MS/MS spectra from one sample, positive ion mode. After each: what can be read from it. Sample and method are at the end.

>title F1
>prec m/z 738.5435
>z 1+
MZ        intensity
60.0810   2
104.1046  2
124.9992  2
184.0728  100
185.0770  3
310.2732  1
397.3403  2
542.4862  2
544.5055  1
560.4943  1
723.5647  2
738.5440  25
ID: [M+H]+ of PC O-34:5, C42H76NO7P (rule-based lipid annotation). Retention time: 9.8 min.

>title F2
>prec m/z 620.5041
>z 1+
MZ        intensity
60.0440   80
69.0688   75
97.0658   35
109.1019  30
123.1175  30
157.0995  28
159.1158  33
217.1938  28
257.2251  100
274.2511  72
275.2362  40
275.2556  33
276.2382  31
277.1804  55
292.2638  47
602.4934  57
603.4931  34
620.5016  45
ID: Ion formula probably C41H66NO3+. Retention time: 9.9 min.
Assigned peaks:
  60.0440: C2H6NO+
  69.0688: C5H9+
  159.1158: C12H15+
  217.1938: C16H25+
  257.2251: C19H29+
  274.2511: C19H32N+
  275.2362: C19H31O+
  277.1804: C17H25O3+
  292.2638: C19H34NO+
  602.4934: C41H64NO2+ (loss of H2O)
  620.5016: C41H66NO3+ (precursor)

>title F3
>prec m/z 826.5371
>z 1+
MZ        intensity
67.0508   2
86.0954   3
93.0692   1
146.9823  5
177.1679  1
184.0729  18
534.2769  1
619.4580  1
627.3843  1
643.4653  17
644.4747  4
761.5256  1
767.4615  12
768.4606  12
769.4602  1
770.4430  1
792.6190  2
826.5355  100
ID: Ion formula C46H78NNaO8P+; adduct and structure open. Class: Glycerophospholipids. Retention time: 9.9 min.
Assigned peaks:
  86.0954: C5H12N+
  93.0692: C7H9+
  767.4615: C43H69NaO8P+ (loss of C3H9N)
  826.5355: C46H78NNaO8P+ (precursor)

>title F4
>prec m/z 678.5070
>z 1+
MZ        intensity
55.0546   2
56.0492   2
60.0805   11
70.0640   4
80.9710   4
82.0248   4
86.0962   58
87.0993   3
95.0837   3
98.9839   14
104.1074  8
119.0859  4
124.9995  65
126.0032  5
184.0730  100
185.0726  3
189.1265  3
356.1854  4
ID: Lipid: PC 28:0 (C36H72NO8P, [M+H]+). Retention time: 9.9 min.
Assigned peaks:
  60.0805: C3H10N+
  70.0640: C4H8N+
  86.0962: C5H12N+
  98.9839: H4O4P+
  104.1074: C5H14NO+
  124.9995: C2H6O4P+

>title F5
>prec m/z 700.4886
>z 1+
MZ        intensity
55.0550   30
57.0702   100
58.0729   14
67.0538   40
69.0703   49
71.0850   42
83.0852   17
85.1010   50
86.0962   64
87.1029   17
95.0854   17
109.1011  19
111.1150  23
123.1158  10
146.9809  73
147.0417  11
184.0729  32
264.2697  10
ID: Level 3: C36H72NO8P | [M+Na]+ | PC 28:0 or isomer. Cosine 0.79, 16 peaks. Retention time: 10.0 min.
Assigned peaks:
  55.0550: C4H7+
  57.0702: C4H9+
  67.0538: C5H7+
  69.0703: C5H9+
  71.0850: C5H11+
  83.0852: C6H11+
  85.1010: C6H13+
  86.0962: C5H12N+
  95.0854: C7H11+
  109.1011: C8H13+
  123.1158: C9H15+
  146.9809: C2H5NaO4P+

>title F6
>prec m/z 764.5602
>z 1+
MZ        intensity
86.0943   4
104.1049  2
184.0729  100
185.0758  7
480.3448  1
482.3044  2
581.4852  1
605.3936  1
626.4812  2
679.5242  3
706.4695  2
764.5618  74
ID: Level 3: PC O-36:6 | C44H78NO7P | [M+H]+. Sum composition; the individual chains are not resolved. Retention time: 10.1 min.

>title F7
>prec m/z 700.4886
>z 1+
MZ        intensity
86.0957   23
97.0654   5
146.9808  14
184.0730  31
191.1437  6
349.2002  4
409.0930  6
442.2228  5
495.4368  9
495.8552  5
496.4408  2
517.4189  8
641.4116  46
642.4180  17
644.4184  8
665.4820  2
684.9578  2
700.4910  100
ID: Ion C36H72NNaO8P+, likely [M+Na]+ of C36H72NO8P; structure open. Class: Glycerophospholipids. Retention time: 10.2 min.
Assigned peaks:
  86.0957: C5H12N+
  97.0654: C6H9O+
  146.9808: C2H5NaO4P+
  349.2002: C20H29O5+
  517.4189: C31H58NaO4+
  641.4116: C33H63NaO8P+ (loss of C3H9N)
  700.4910: C36H72NNaO8P+ (precursor)

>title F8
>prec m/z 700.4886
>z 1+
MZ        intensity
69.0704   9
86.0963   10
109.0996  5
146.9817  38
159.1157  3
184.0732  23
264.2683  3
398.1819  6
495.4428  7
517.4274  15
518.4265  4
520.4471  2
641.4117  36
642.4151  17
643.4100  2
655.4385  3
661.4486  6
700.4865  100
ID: Ion C36H72NNaO8P+, likely [M+Na]+ of C36H72NO8P; structure open. Retention time: 10.2 min.
Assigned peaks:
  69.0704: C5H9+
  86.0963: C5H12N+
  146.9817: C2H5NaO4P+
  159.1157: C12H15+
  264.2683: C18H34N+
  495.4428: C34H57NO+•
  641.4117: C33H63NaO8P+ (loss of C3H9N)
  700.4865: C36H72NNaO8P+ (precursor)

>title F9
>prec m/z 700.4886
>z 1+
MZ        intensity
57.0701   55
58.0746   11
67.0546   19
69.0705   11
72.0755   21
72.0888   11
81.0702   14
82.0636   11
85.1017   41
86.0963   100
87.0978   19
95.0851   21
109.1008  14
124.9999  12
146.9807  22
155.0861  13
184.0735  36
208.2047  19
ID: C36H72NO8P, [M+Na]+: PC 28:0 or an isomer (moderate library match). Sum composition; the individual chains are not resolved. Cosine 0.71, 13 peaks. Retention time: 10.2 min.
Assigned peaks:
  57.0701: C4H9+
  67.0546: C5H7+
  69.0705: C5H9+
  81.0702: C6H9+
  85.1017: C6H13+
  86.0963: C5H12N+
  95.0851: C7H11+
  109.1008: C8H13+
  146.9807: C2H5NaO4P+

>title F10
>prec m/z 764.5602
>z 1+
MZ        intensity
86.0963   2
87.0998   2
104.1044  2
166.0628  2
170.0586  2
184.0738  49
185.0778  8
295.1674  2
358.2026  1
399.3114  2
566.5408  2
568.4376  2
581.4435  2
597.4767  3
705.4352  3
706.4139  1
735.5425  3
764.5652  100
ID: Level 3: PC O-36:6 | C44H78NO7P | [M+H]+. Retention time: 10.3 min.
Assigned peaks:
  86.0963: C5H12N+
  764.5652: C44H79NO7P+ (precursor)

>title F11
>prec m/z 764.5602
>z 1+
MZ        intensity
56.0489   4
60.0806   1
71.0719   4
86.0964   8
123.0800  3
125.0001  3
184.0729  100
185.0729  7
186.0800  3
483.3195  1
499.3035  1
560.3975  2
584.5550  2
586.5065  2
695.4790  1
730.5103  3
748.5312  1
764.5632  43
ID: Lipid: PC O-36:6 (C44H78NO7P, [M+H]+). Retention time: 10.3 min.
Assigned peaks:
  56.0489: C3H6N+
  86.0964: C5H12N+
  764.5632: C44H79NO7P+ (precursor)

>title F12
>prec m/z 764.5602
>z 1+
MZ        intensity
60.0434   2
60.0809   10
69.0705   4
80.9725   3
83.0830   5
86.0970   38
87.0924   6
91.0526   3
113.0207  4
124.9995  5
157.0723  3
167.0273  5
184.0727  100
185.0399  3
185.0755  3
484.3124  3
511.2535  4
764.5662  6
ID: [M+H]+ of PC O-36:6, C44H78NO7P (rule-based lipid annotation). Retention time: 10.3 min.
Assigned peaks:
  60.0809: C3H10N+
  86.0970: C5H12N+
  124.9995: C2H6O4P+

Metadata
Species: Tunicata
Acquired on: 6545 Q-TOF LC/MS
Preparation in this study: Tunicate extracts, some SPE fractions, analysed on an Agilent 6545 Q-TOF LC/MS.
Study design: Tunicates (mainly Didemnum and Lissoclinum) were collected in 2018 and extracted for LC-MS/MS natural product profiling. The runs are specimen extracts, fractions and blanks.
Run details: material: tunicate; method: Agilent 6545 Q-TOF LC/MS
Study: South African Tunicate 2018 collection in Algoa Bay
